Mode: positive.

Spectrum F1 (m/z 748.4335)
(89.061 9.20)
(104.110 8.89)
(105.116 10.13)
(127.046 8.13)
(133.884 8.74)
(140.072 10.13) C4H11FNO3+
(163.212 9.81)
(164.923 8.13)
(184.074 100.00)
(184.099 9.36)
(185.074 10.43)
(217.221 9.20)
(223.112 7.98)
(256.003 8.13)
(266.282 8.13)
(341.155 8.28)
(341.202 7.98)
(371.213 8.59)
(371.290 8.13)
(381.205 12.12)
(387.152 8.28)
(389.238 12.73)
(391.244 24.39)
(394.260 8.89)
(413.229 8.28)
(431.227 10.58)
(433.724 7.98)
(461.230 9.66)
(463.324 8.13)
(480.303 8.28)
(525.277 14.26)
(609.305 8.13)
(613.328 9.66)
(730.426 8.59) C41H54F2N7O3+ loss of H2O
(730.709 10.74)
(748.436 13.65) C41H56F2N7O4+ (precursor)
-> Formula C41H55F2N7O4 ([M+H]+), rings plus double bonds: 17. No structure assigned. Observed at 6.9 min.

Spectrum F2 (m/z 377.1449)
(87.042 3.21)
(102.973 3.32)
(106.052 3.10)
(107.051 3.05)
(107.852 3.05)
(109.904 3.42)
(110.071 3.42)
(119.008 3.16)
(122.092 3.80)
(131.061 3.05)
(139.128 3.10)
(145.077 4.33) C9H9N2+
(155.063 3.10)
(160.119 3.42)
(161.021 3.26)
(166.051 3.21)
(172.055 3.69)
(172.087 35.79) C10H10N3+
(173.090 5.99)
(175.082 3.42)
(178.062 3.16)
(190.095 3.05)
(198.065 12.52)
(199.064 8.61)
(200.081 19.47) C11H10N3O+
(201.089 3.10)
(216.075 26.90) C8H12N2O5+•
(226.054 5.56)
(227.024 3.10)
(232.075 3.59)
(236.951 3.26)
(243.088 100.00)
(244.089 10.64)
(246.098 3.05)
(359.132 3.10)
(377.145 14.66) C17H21N4O6+ (precursor)
-> [M+H]+ of C17H20N4O6. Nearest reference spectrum Riboflavin, Cc1cc2nc3c(=O)[nH]c(=O)nc-3n(CC(O)C(O)C(O)CO)c2cc1C; the fit is partial, so an isomer is as likely. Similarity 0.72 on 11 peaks. Observed at 3.3 min.

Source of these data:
Species: Mus musculus
Acquired on: maXis
Genotype: specific pathogen free
Extract: ethanol-water (9:1)
Sex: female
Method: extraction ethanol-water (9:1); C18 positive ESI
Health: healthy
Title: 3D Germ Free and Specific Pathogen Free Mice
